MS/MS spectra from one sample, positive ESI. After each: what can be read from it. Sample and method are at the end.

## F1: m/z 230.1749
121.1013 16 C9H13+
137.0961 21 C9H13O+
149.1324 13 C11H17+
177.1273 26 C12H17O+
195.1379 100 C12H19O2+
213.1484 20 C12H21O3+
216.1688 6
Annotation?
C12H24NO3+; most likely C12H20O3 as [M+NH4]+. No structure assigned. Class: Lactones. Elutes at 6.5 min.

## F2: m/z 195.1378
85.0653 10 C5H9O+
93.0703 8 C7H9+
107.0859 11 C8H11+
109.1015 8 C8H13+
111.0807 14 C7H11O+
119.0857 14 C9H11+
121.1013 66 C9H13+
135.0804 6 C9H11O+
135.1169 17 C10H15+
137.0961 100 C9H13O+
149.0961 4 C10H13O+
149.1325 22 C11H17+
153.0910 5 C9H13O2+
153.1274 4 C10H17O+
159.1168 7 C12H15+
177.1273 42 C12H17O+
195.1379 73 C12H19O2+ precursor
Identity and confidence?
Composition C12H19O2+; not identified further. Elutes at 6.5 min.

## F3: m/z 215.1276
91.0547 8 C7H7+
93.0704 6 C7H9+
95.0860 10 C7H11+
101.0237 9 C4H5O3+
109.1015 9 C8H13+
119.0857 91 C9H11+
137.0961 100 C9H13O+
147.0804 22 C10H11O+
155.1066 5 C9H15O2+
165.0910 73 C10H13O2+
183.1016 10 C10H15O3+
197.1172 17 C11H17O3+
201.1121 60 C10H17O4+
215.1277 7 C11H19O4+ precursor
What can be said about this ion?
C11H19O4+; most likely C11H18O4 as [M+H]+. No structure assigned. Elutes at 6.5 min.
Structure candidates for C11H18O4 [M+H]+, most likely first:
  3-cyclohexyl-4-methoxy-4-oxobutanoic acid, COC(=O)C(CC(=O)O)C1CCCCC1 (0.08)
  2-(cyclohexylmethyl)-3-methoxy-3-oxopropanoic acid, COC(=O)C(CC1CCCCC1)C(=O)O (0.04)
  something else (0.88)

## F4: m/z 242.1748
62.0608 21 C2H8NO+
107.0856 4 C8H11+
109.1016 5 C8H13+
111.0444 23 C6H7O2+
125.0596 5 C7H9O2+
135.0804 4
135.1171 10 C10H15+
145.1013 6 C11H13+
153.1275 4 C10H17O+
158.0497 10
163.1116 14 C11H15O+
181.1222 100 C11H17O2+
196.1206 4
200.0965 18
206.1550 4 C13H20NO+
207.1383 8 C13H19O2+
210.1209 6
210.1490 6 C12H20NO2+
224.0703 5
224.1637 13
242.1753 28 C13H24NO3+ precursor
What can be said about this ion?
Composition C13H24NO3+; not identified further. Elutes at 6.5 min.

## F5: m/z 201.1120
91.0547 7 C7H7+
93.0703 8 C7H9+
95.0860 17 C7H11+
101.0237 15 C4H5O3+
109.1015 13 C8H13+
119.0857 76 C9H11+
137.0960 100 C9H13O+
147.0804 9 C10H11O+
155.1066 8 C9H15O2+
165.0910 15 C10H13O2+
183.1015 6 C10H15O3+
201.1120 83 C10H17O4+ precursor
Which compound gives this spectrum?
Composition C10H17O4+; not identified further. Elutes at 6.5 min.

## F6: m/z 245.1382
93.0703 8 C7H9+
135.0805 33 C9H11O+
139.0753 11 C8H11O2+
153.0910 27 C9H13O2+
163.0752 5 C10H11O2+
167.1067 5 C10H15O2+
181.0858 100 C10H13O3+
199.0964 26 C10H15O4+
213.1120 19 C11H17O4+
What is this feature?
C12H21O5+; most likely C12H20O5 as [M+H]+. No structure assigned. Elutes at 6.5 min.

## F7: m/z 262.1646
135.0804 18 C9H11O+
139.0753 6 C8H11O2+
153.0910 14 C9H13O2+
181.0858 100 C10H13O3+
199.0964 24 C10H15O4+
213.1119 59 C11H17O4+
245.1384 5 C12H21O5+
Identity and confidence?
Composition C12H24NO5+; not identified further. Elutes at 6.5 min.

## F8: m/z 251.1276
83.0861 8 C6H11+
107.0858 9 C8H11+
111.0807 5 C7H11O+
121.1013 5 C9H13+
123.0806 5 C8H11O+
125.0235 10 C6H5O3+
125.0964 5 C8H13O+
135.0805 5 C9H11O+
149.0959 6 C10H13O+
167.0703 5 C9H11O3+
173.0961 6 C12H13O+
177.0912 5 C11H13O2+
191.1063 9 C12H15O2+
193.0859 22 C11H13O3+
205.1223 9 C13H17O2+
209.1171 27 C12H17O3+
215.1431 6
216.9147 5
216.9280 8
233.1169 12 C14H17O3+
233.1534 14
251.1275 100 C14H19O4+ precursor
Which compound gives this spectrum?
Composition C14H19O4+; not identified further. Elutes at 6.6 min.

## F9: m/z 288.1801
101.0237 6 C4H5O3+
111.0443 4 C6H7O2+
121.1013 24 C9H13+
137.0597 5 C8H9O2+
175.1117 9 C12H15O+
193.1223 17 C12H17O2+
203.1065 20 C13H15O2+
211.1328 6 C12H19O3+
221.1171 19 C13H17O3+
239.1275 100 C13H19O4+
271.1538 5 C14H23O5+
What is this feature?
Composition C14H26NO5+; not identified further. Elutes at 6.6 min.

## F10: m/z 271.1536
83.0497 9 C5H7O+
101.0236 11 C4H5O3+
109.0652 11 C7H9O+
111.0443 12 C6H7O2+
111.0807 18 C7H11O+
115.0754 10 C6H11O2+
119.0858 10 C9H11+
121.1014 46 C9H13+
137.0595 12 C8H9O2+
157.0493 14 C7H9O4+
157.1011 13 C12H13+
165.1274 11 C11H17O+
169.0858 41 C9H13O3+
175.1117 30 C12H15O+
193.1223 49 C12H17O2+
203.1065 37 C13H15O2+
211.1329 21 C12H19O3+
221.1171 51 C13H17O3+
225.1478 10
239.1276 100 C13H19O4+
253.1438 27 C14H21O4+
271.1528 34 C14H23O5+ precursor
What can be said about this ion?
C14H23O5+; most likely C14H22O5 as [M+H]+. No structure assigned. Elutes at 6.6 min.

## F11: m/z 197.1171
81.0704 6 C6H9+
93.0703 10 C7H9+
95.0495 7 C6H7O+
95.0860 15 C7H11+
105.0702 9 C8H9+
107.0858 17 C8H11+
109.0651 10 C7H9O+
109.1014 16 C8H13+
119.0857 53 C9H11+
123.0806 30 C8H11O+
133.1011 18 C10H13+
135.1169 22 C10H15+
137.0596 9 C8H9O2+
137.0960 58 C9H13O+
147.0803 15 C10H11O+
151.0754 7 C9H11O2+
151.1116 25 C10H15O+
161.0960 17 C11H13O+
165.0909 58 C10H13O2+
179.1065 71 C11H15O2+
179.1427 10
197.1172 100 C11H17O3+ precursor
Identity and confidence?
Composition C11H17O3+; not identified further. Elutes at 6.6 min.

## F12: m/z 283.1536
95.0496 28 C6H7O+
107.0858 17 C8H11+
111.0443 17 C6H7O2+
123.0805 23 C8H11O+
135.0440 23 C8H7O2+
139.0753 16 C8H11O2+
149.0961 30 C10H13O+
163.1118 16 C11H15O+
187.1113 17 C13H15O+
191.1065 41 C12H15O2+
205.1220 43 C13H17O2+
209.1170 39 C12H17O3+
219.1373 20 C14H19O2+
220.9126 18
223.1327 65 C13H19O3+
233.1171 63 C14H17O3+
237.1482 26 C14H21O3+
247.1326 31 C15H19O3+
251.1277 87 C14H19O4+
265.1070 15
265.1435 100 C15H21O4+
283.1530 53 C15H23O5+ precursor
Which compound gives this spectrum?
C15H23O5+; most likely C15H22O5 as [M+H]+. No structure assigned. Elutes at 6.6 min.

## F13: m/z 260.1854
81.0704 4 C6H9+
87.0446 9 C4H7O2+
97.1016 6 C7H13+
115.0393 25 C5H7O3+
129.0548 9 C6H9O3+
133.1014 5 C10H13+
147.1168 4 C11H15+
151.1117 33 C10H15O+
175.1118 6 C12H15O+
179.1431 6 C12H19O+
193.1223 21 C12H17O2+
197.1536 37 C12H21O2+
200.1282 5 C10H18NO3+
207.1379 5 C13H19O2+
211.1327 100 C12H19O3+
218.0285 32
225.1483 77 C13H21O3+
243.1591 8 C13H23O4+
Annotation?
Composition C13H26NO4+; not identified further. Elutes at 6.7 min.

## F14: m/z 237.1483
119.0858 8 C9H11+
121.1013 11 C9H13+
123.0806 12 C8H11O+
131.0856 8 C10H11+
133.1012 9 C10H13+
135.0804 8 C9H11O+
137.0960 18 C9H13O+
149.0958 10 C10H13O+
159.0804 8 C11H11O+
159.1166 15 C12H15+
163.0753 11 C10H11O2+
163.1116 12 C11H15O+
173.1324 9 C13H17+
177.0909 16 C11H13O2+
177.1273 12 C12H17O+
179.1065 53 C11H15O2+
191.1066 15
191.1430 12 C13H19O+
201.1275 11 C14H17O+
219.1014 11
219.1378 25 C14H19O2+
237.1483 100 C14H21O3+ precursor
What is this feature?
Level 3: related to the [M+H-H2O]+ ion of Walleminone, C=C1CC(O)C(O)C(C)C(=O)CC2C1CC2(C)C, with +O -CH2 (+1.9793 Da). That gives C14H21O3+. Treat the relationship as a lead only. May be an in-source fragment of F12. Elutes at 6.7 min.

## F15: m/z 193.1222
81.0704 13 C6H9+
91.0547 7 C7H7+
93.0703 7 C7H9+
95.0860 16 C7H11+
105.0702 14 C8H9+
107.0858 11 C8H11+
107.9602 10
109.0651 9 C7H9O+
119.0857 16 C9H11+
121.1014 7 C9H13+
123.0806 9 C8H11O+
123.1170 6 C9H15+
133.1012 27 C10H13+
135.1168 5 C10H15+
137.1325 5 C10H17+
147.1168 53 C11H15+
151.1117 23 C10H15O+
157.1011 10 C12H13+
165.1273 78 C11H17O+
175.0752 5
175.1117 31 C12H15O+
193.1223 100 C12H17O2+ precursor
Which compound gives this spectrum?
Composition C12H17O2+; not identified further. Co-elutes with F13, which gives this ion as a fragment: possibly formed in the source. Elutes at 6.7 min.

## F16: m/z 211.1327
81.0704 16 C6H9+
95.0860 15 C7H11+
105.0703 15 C8H9+
107.0859 31 C8H11+
109.0652 17 C7H9O+
109.1015 17 C8H13+
119.0857 21 C9H11+
123.0806 26 C8H11O+
123.1170 20 C9H15+
125.0962 40 C8H13O+
133.1012 42 C10H13+
137.0597 24 C8H9O2+
137.0960 19 C9H13O+
147.1168 53 C11H15+
151.0754 27 C9H11O2+
151.1117 100 C10H15O+
165.0911 16 C10H13O2+
165.1274 52 C11H17O+
175.1117 28 C12H15O+
179.1066 34 C11H15O2+
193.1223 87 C12H17O2+
211.1327 81 C12H19O3+ precursor
Which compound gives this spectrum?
Composition C12H19O3+; not identified further. Elutes at 6.7 min.

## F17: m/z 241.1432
95.0860 16 C7H11+
97.0653 15 C6H9O+
107.0859 11 C8H11+
111.0444 34 C6H7O2+
113.0600 14 C6H9O2+
121.1014 18 C9H13+
125.0601 13 C7H9O2+
135.1168 15 C10H15+
139.1117 64 C9H15O+
145.1012 19 C11H13+
149.0960 16 C10H13O+
163.1116 50 C11H15O+
167.1067 39 C10H15O2+
177.1273 11 C12H17O+
181.1222 24 C11H17O2+
191.1066 56 C12H15O2+
195.1378 20 C12H19O2+
205.1222 14 C13H17O2+
209.1172 72 C12H17O3+
223.1327 19 C13H19O3+
227.1276 100 C12H19O4+
241.1432 24 C13H21O4+ precursor
Identity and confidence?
Composition C13H21O4+; not identified further. Elutes at 6.7 min.

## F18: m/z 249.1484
109.1016 11 C8H13+
111.0443 27 C6H7O2+
123.0806 7 C8H11O+
133.1013 8 C10H13+
137.0960 27 C9H13O+
139.1115 12 C9H15O+
159.0804 11 C11H11O+
175.0753 10 C11H11O2+
175.1116 11 C12H15O+
175.1480 12 C13H19+
185.1321 7 C14H17+
189.0909 12 C12H13O2+
189.1273 17 C13H17O+
203.1066 26 C13H15O2+
203.1431 19 C14H19O+
208.0856 7
213.1273 7 C15H17O+
217.1222 11 C14H17O2+
218.0814 12
231.1016 8
231.1378 31 C15H19O2+
249.1481 100 C15H21O3+ precursor
Best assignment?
Composition C15H21O3+; not identified further. Elutes at 6.7 min.

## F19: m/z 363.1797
173.0962 10 C12H13O+
203.1069 10 C13H15O2+
215.1067 10 C14H15O2+
229.1227 10 C15H17O2+
243.1018 10 C15H15O3+
243.1376 12 C16H19O2+
257.1170 11 C16H17O3+
257.1532 12 C17H21O2+
271.1332 10 C17H19O3+
271.1688 12 C18H23O2+
285.1487 15 C18H21O3+
299.1274 13 C18H19O4+
299.1637 22 C19H23O3+
303.1225 10 C17H19O5+
303.1587 15 C18H23O4+
317.1376 16
317.1742 29
327.1585 26
331.1167 14
345.1334 20
345.1692 54 C20H25O5+
363.1794 100 C20H27O6+ precursor
Best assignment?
C20H27O6+; most likely C20H26O6 as [M+H]+. No structure assigned. Elutes at 6.8 min.

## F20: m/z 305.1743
123.0805 7 C8H11O+
151.0753 39 C9H11O2+
159.1164 7 C12H15+
171.1163 8 C13H15+
189.1271 13 C13H17O+
199.1116 7 C14H15O+
203.1070 7 C13H15O2+
207.1379 18 C13H19O2+
213.1279 7 C15H17O+
217.1222 8 C14H17O2+
227.1064 9 C15H15O2+
231.1026 7 C14H15O3+
231.1377 11 C15H19O2+
241.1222 10 C16H17O2+
245.1167 12 C15H17O3+
245.1536 14 C16H21O2+
259.1328 14 C16H19O3+
259.1695 16 C17H23O2+
269.1533 11 C18H21O2+
287.1273 20
287.1638 32 C18H23O3+
305.1739 100 C18H25O4+ precursor
What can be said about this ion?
Composition C18H25O4+; not identified further. Elutes at 6.8 min.

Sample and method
Source given for the study: environmental samples
Run details: method: laboratory 8; extract: PPL solid-phase extraction; material: algae extract 45% in marine DOM
Data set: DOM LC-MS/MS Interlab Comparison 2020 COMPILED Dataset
